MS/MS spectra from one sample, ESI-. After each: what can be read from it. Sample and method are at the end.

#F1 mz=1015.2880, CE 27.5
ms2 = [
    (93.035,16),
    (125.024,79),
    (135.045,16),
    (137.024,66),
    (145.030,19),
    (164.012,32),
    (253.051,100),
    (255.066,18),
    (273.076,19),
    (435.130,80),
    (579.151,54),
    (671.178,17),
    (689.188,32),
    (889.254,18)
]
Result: The ion is C51H51O22-.

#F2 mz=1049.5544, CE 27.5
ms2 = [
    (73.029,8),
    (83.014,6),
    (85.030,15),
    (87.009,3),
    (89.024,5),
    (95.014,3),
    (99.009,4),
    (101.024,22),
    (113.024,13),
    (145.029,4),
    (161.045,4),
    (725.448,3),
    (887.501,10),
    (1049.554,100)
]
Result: Likely formula C51H86O22 ([M-H]-, ion C51H85O22-). Class: Steroids and steroid derivatives.

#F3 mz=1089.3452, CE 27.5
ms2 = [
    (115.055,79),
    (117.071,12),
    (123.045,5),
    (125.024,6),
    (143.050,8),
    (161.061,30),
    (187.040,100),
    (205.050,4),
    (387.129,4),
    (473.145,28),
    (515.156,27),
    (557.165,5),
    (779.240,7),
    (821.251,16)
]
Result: Likely formula C51H62O26 ([M-H]-, ion C51H61O26-). Class: Organooxygen compounds.
Chance of each structure for C51H62O26 [M-H]-: CC(=O)OCC1OC(OC(CC(=O)OCc2ccc(OC3OC(CO)C(O)C(O)C3O)cc2)(Cc2ccccc2)C(=O)OCc2ccc(OC3OC(CO)C(O)C(O)C3O)cc2)C(OC(C)=O)C(OC(C)=O)C1OC(C)=O, p=0.12; other, p=0.88

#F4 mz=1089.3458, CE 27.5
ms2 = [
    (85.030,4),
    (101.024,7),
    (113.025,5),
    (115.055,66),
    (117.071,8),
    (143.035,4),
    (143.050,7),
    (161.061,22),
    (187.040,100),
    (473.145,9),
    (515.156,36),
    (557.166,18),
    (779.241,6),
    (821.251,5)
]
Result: Likely formula C51H62O26 ([M-H]-, ion C51H61O26-). Class: Organooxygen compounds.
Chance of each structure for C51H62O26 [M-H]-: CC(=O)OCC1OC(OC(CC(=O)OCc2ccc(OC3OC(CO)C(O)C(O)C3O)cc2)(Cc2ccccc2)C(=O)OCc2ccc(OC3OC(CO)C(O)C(O)C3O)cc2)C(OC(C)=O)C(OC(C)=O)C1OC(C)=O, p=0.12; other, p=0.88

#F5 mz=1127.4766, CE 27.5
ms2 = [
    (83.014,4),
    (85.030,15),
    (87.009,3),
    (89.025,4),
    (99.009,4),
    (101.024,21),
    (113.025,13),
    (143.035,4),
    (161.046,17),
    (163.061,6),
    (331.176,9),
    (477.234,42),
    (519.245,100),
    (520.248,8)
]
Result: The ion is C50H79O28-.

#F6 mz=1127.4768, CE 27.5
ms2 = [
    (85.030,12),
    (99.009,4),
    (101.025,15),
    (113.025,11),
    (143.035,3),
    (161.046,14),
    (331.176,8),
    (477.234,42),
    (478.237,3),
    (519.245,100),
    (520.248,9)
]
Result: The ion is C50H79O28-.

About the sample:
Study organism: Arundina graminifolia
Acquired on: Q Exactive
Project: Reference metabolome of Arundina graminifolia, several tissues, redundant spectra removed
